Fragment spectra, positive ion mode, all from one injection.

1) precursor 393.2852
209.1290 5 C11H17N2O2+
275.1758 4 C16H23N2O2+
292.2025 8 C16H26N3O2+
293.1866 8 C16H25N2O3+
302.1872 12 C19H26O3+•
375.0748 4
376.2606 100 C21H34N3O3+
377.0826 14
377.3777 5
393.2866 8 C21H37N4O3+ precursor
Call: Ion formula C21H37N4O3+; adduct and structure open. (p = 0.97). Elutes at 0.6 min.

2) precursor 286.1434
115.0555 18 C9H7+
135.0446 16 C8H7O2+
143.0495 12 C10H7O+
151.0997 2
159.0440 4 C10H7O2+
171.0441 11 C11H7O2+
173.0602 4 C11H9O2+ (piece *C=CC=Cc1ccc2c(c1)OCO2)
201.0547 72 C12H9O3+ (piece *C(=O)C=CC=Cc1ccc2c(c1)OCO2)
286.1439 100 C17H20NO3+ precursor
Call: C17H19NO3, seen as [M+H]+. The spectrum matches Piperine, O=C(C=CC=Cc1ccc2c(c1)OCO2)N1CCCCC1 (MSI level 2). Isomers are not excluded. (Alkaloids and derivatives). Elutes at 0.7 min.

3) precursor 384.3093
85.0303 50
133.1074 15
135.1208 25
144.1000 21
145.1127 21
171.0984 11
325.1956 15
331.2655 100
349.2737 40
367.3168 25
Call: Not annotated. Elutes at 1.0 min.

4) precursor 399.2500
55.0615 1
57.0741 2
83.0889 2
101.0970 4 C6H13O+
143.0114 3 C2H8O5P+
199.0732 28 C6H16O5P+
243.0996 1 C8H20O6P+
299.1613 41 C12H28O6P+
338.9669 2
399.2503 100 C18H40O7P+ precursor
Call: [M+H]+ of Tri(butoxyethyl)phosphate (C18H39O7P); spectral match. CCCCOCCOP(=O)(OCCOCCCC)OCCOCCCC Ambiguous: CCCCOC(C)OP(=O)(OC(C)OCCCC)OC(C)OCCCC fits too. (Organic phosphoric acids and derivatives). Elutes at 1.2 min.

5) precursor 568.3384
86.0981 1
104.1081 7 C5H14NO+
125.0005 1 C2H6O4P+
166.0628 1
184.0735 29 C5H15NO4P+
258.1096 1
509.2522 1
550.3287 12 C30H49NO6P+
566.5461 1
568.3392 100 C30H51NO7P+ precursor
Call: LPC 22:6, C30H50NO7P, [M+H]+; lysophosphatidylcholine by its class-specific fragments. Elutes at 1.3 min.

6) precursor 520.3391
86.0988 4
104.1088 18
125.0006 6 C2H6O4P+
184.0738 65 C5H15NO4P+
258.1096 3 C8H21NO6P+
337.2735 4 C21H37O3+
443.2552 2
502.3289 34 C26H49NO6P+
518.6917 4
520.3394 100 C26H51NO7P+ precursor
Call: Ion formula C26H51NO7P+; adduct and structure open. (p = 1.00). Elutes at 1.3 min.

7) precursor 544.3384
86.0986 2
104.1085 9
125.0005 3 C2H6O4P+
166.0636 1
184.0740 41 C5H15NO4P+
258.1108 1
526.3294 16 C28H49NO6P+
542.6156 2
544.3395 100 C28H51NO7P+ precursor
Call: lysophosphatidylcholine; LPC 20:4; C28H50NO7P; [M+H]+. Double-bond position and branching are not determined. Elutes at 1.4 min.

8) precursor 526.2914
62.0643 1
131.0863 1
311.2373 1 C22H31O+
354.2796 2
385.2738 25 C25H37O3+
467.2738 5
483.2422 1
508.2827 14 C27H43NO6P+
524.6351 1
526.2930 100 C27H45NO7P+ precursor
Call: Fragments are those of a lysophosphatidylethanolamine. Mass fits LPE 22:6, C27H44NO7P, as [M+H]+. Double-bond position and branching are not determined. Elutes at 1.4 min.

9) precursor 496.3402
86.0992 6
104.1093 26
125.0010 9 C2H6O4P+
166.0633 4 C5H13NO3P+
184.0743 88 C5H15NO4P+
258.1103 4 C8H21NO6P+
313.2742 10 C19H37O3+
478.3290 49 C24H49NO6P+
494.7716 7
496.3398 100 C24H51NO7P+ precursor
Call: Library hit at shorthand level: LPC 16:0 | C24H50NO7P | [M+H]+. Class: lysophosphatidylcholine. Elutes at 1.6 min.

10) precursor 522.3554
86.0991 3
104.1092 15
125.0009 4 C2H6O4P+
184.0740 54 C5H15NO4P+
258.1097 2 C8H21NO6P+
339.2899 4 C21H39O3+
445.2711 2
504.3442 28 C26H51NO6P+
520.7004 3
522.3547 100 C26H53NO7P+ precursor
Call: Ion formula C26H53NO7P+; adduct and structure open. (p = 1.00). Elutes at 1.8 min.

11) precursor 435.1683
83.0510 3
117.0107 12
147.0208 11 C5H8O3P+
159.0219 4 C6H8O3P+
165.0315 18 C5H10O4P+
183.0415 27
229.0027 67 C5H11O6P2+
379.1060 11 C15H25O7P2+
417.1598 3 C19H31O6P2+
435.1696 100 C19H33O7P2+ precursor
Call: Ion C19H33O7P2+, likely [M+H]+ of C19H32O7P2; structure open. Class: Benzene and substituted derivatives. (p = 0.95). Elutes at 1.9 min.
Structure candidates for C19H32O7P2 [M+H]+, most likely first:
- 20% CC(C)(C)c1ccc(OP2OCC(CO)(COP(O)O)CO2)c(C(C)(C)C)c1 (in silico)
- 80% none of these

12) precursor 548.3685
104.1087 11
184.0733 18 C5H15NO4P+
407.3189 3 C25H43O4+
433.2019 3
489.2402 18
492.2800 6
505.2951 2
530.3622 8 C28H53NO6P+
546.6330 2
548.3702 100 C28H55NO7P+ precursor
Call: lysophosphatidylcholine; LPC 20:2; C28H54NO7P; [M+H]+. Elutes at 2.0 min.

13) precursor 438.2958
149.0248 1
155.0095 1
195.0381 1
266.2844 28 C18H36N+
284.2950 14 C18H38NO+
319.1932 2
364.2622 4 C18H39NO4P+
395.2519 2
420.2858 11 C21H43NO5P+
438.2973 100 C21H45NO6P+ precursor
Call: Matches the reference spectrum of LPE O-16:1: C21H44NO6P, ion [M+H]+. Belongs to ether lysophosphatidylethanolamine. Elutes at 2.1 min.

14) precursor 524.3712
86.0989 3
104.1090 16
125.0007 5 C2H6O4P+
184.0743 57 C5H15NO4P+
258.1106 3 C8H21NO6P+
341.3055 5 C21H41O3+
447.2871 2 C23H44O6P+
506.3606 30 C26H53NO6P+
522.7130 4
524.3711 100 C26H55NO7P+ precursor
Call: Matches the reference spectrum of LPC 18:0: C26H54NO7P, ion [M+H]+. The spectrum gives chain length, not branching or attachment site. Elutes at 2.4 min.

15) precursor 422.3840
57.0754 5
71.0910 3
89.0632 14
133.0872 11
151.0972 19 C6H15O4+
257.2488 4
318.2949 2
319.2845 100 C18H39O4+
405.3569 20 C23H49O5+
422.3835 23 C23H52NO5+ precursor
Call: Ion C23H52NO5+, likely [M+NH4]+ of C23H48O5; structure open. (p = 0.97). Elutes at 2.8 min.

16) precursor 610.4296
141.0189 2
151.0761 40 C9H11O2+
175.0751 4 C11H11O2+
417.3751 75 C28H49O2+
441.3744 5 C30H49O2+
482.3712 12 C24H52NO8+
482.3949 3
557.3836 25 C34H53O6+
593.4097 9 C34H57O8+
610.4315 100 C34H60NO8+ precursor
Call: Ion C34H60NO8+, likely [M+NH4]+ of C34H56O8; structure open. Class: Prenol lipids. (p = 1.00). Elutes at 3.1 min.
Structure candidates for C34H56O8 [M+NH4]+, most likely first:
- 19% Cc1c(OC2OC(C(=O)O)C(O)C(O)C2O)cc2c(c1C)OC(C)(CCCC(C)CCCC(C)CCCC(C)C)CC2 (in silico)
- 81% none of these

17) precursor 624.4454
165.0912 41 C10H13O2+
431.3877 100 C29H51O2+
607.4200 15 C35H59O8+
624.4442 50 C35H62NO8+ precursor
Call: Ion C35H62NO8+, likely [M+NH4]+ of C35H58O8; structure open. Class: Prenol lipids. (p = 1.00). Elutes at 3.2 min.
Structure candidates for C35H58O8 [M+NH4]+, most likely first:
- 23% Cc1c(C)c2c(c(C)c1OC1OC(C(=O)O)C(O)C(O)C1O)CCC(C)(CCCC(C)CCCC(C)CCCC(C)C)O2 (in silico)
- 77% none of these

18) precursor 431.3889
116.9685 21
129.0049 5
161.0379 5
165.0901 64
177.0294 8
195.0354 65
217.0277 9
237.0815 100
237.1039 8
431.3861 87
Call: Unknown. Elutes at 3.2 min.

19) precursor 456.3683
121.0990 6
315.3044 22 C23H39+
333.3147 42 C23H41O+
335.3306 13 C23H43O+
351.3250 70 C23H43O2+
361.3119 15 C24H41O2+
379.3222 10 C24H43O3+
395.3561 11
439.3411 100 C26H47O5+
456.3675 43 C26H50NO5+ precursor
Call: Ion C26H50NO5+, likely [M+NH4]+ of C26H46O5; structure open. (p = 0.98). Elutes at 4.0 min.
Structure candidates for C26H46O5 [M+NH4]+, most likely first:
- 46% CCCCCCCCCCCCCCCCCC=C1CC(CO)(COC(C)=O)OC1=O
- 54% none of these

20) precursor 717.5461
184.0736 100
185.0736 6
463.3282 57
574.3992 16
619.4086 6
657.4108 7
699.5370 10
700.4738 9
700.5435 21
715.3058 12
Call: No confident match or formula. Elutes at 4.3 min.

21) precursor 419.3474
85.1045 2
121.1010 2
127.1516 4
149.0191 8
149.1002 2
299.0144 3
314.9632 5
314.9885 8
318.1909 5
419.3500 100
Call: No confident match or formula. Elutes at 4.4 min.

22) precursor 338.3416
57.0740 3
69.0730 4
83.0877 3
97.1027 3
121.1018 3 C9H13+
135.1172 3 C10H15+
149.1327 3 C11H17+
303.3046 10 C22H39+
321.3156 17 C22H41O+
338.3422 100 C22H44NO+ precursor
Call: Ion formula C22H44NO+; adduct and structure open. Class: Fatty Acyls. (p = 1.00). Elutes at 4.5 min.

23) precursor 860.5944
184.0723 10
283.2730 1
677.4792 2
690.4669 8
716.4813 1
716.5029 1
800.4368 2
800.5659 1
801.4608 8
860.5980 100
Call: No confident match or formula. Elutes at 4.6 min.

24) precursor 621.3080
223.0522 10 C11H12O3P+
271.2061 6 C19H27O+
279.1149 9 C15H20O3P+
335.1774 9
397.0604 3 C17H19O7P2+
433.1539 4 C19H31O7P2+
453.1228 14 C21H27O7P2+
509.1861 42 C25H35O7P2+
565.2479 26 C29H43O7P2+
621.3108 100 C33H51O7P2+ precursor
Call: Ion C33H51O7P2+, likely [M+H]+ of C33H50O7P2; structure open. Class: Benzene and substituted derivatives. (p = 0.95). Elutes at 4.7 min.
Structure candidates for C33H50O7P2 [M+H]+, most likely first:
- 30% CC(C)(C)c1ccc(OP2OCC3(CO2)COP(=O)(Oc2ccc(C(C)(C)C)cc2C(C)(C)C)OC3)c(C(C)(C)C)c1
- 4% CC(C)(C)c1ccc(OP2(=O)OCC3(CO2)COP(=O)(c2ccc(C(C)(C)C)cc2C(C)(C)C)OC3)c(C(C)(C)C)c1 (in silico)
- 66% none of these

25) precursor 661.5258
125.0005 2
184.0739 85 C5H15NO4P+
643.5172 3
661.5278 100 C36H74N2O6P+ precursor
Call: Ion C36H74N2O6P+, likely [M+H]+ of C36H73N2O6P; structure open. Class: Sphingolipids. (p = 0.99). Elutes at 4.7 min.

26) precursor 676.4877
163.0136 2
184.0734 30 C5H15NO4P+
453.1190 12
509.1894 9
616.1697 15
616.1911 23
621.2991 8
621.3092 6
621.3262 11
676.4939 100 C36H71NO8P+ precursor
Call: Lipid: PC 28:1 (C36H70NO8P, [M+H]+). Elutes at 4.7 min.

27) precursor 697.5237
146.9824 1
184.0749 2
514.4600 26
638.4515 38 C34H66NNaO6P+
697.5258 100 C37H75N2NaO6P+ precursor
Call: Lipid SM 32:1;O2 (C37H75N2O6P, [M+Na]+); chains and positions are not fixed. (p = 0.96). Elutes at 5.1 min.

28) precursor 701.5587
86.0986 3
125.0005 6 C2H6O4P+
184.0742 100 C5H15NO4P+
683.5485 8 C39H76N2O5P+
699.3358 7
701.5593 95 C39H78N2O6P+ precursor
Call: Lipid: SM 34:2;O2 (C39H77N2O6P, [M+H]+). Only the total of carbons and double bonds is known. Elutes at 5.2 min.

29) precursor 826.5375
146.9824 1 C2H5NaO4P+
184.0740 3
621.4816 1
643.4676 15
767.4610 14 C43H69NaO8P+
768.5369 1
808.5797 3
826.5354 100 C46H78NNaO8P+ precursor
Call: Ion C46H78NNaO8P+, likely [M+Na]+ of C46H78NO8P; structure open. Class: Glycerophospholipids. (p = 0.99). Elutes at 5.5 min.

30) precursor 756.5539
86.0988 1
125.0007 2 C2H6O4P+
184.0743 40 C5H15NO4P+
494.3248 1
754.1551 5
756.5531 100 C42H79NO8P+ precursor
Call: Lipid: PC 34:3 (C42H78NO8P, [M+H]+). Sum composition; the individual chains are not resolved. Elutes at 5.7 min.

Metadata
Species: Homo sapiens
This injection: material: plasma; method: QTOF positive mode
Data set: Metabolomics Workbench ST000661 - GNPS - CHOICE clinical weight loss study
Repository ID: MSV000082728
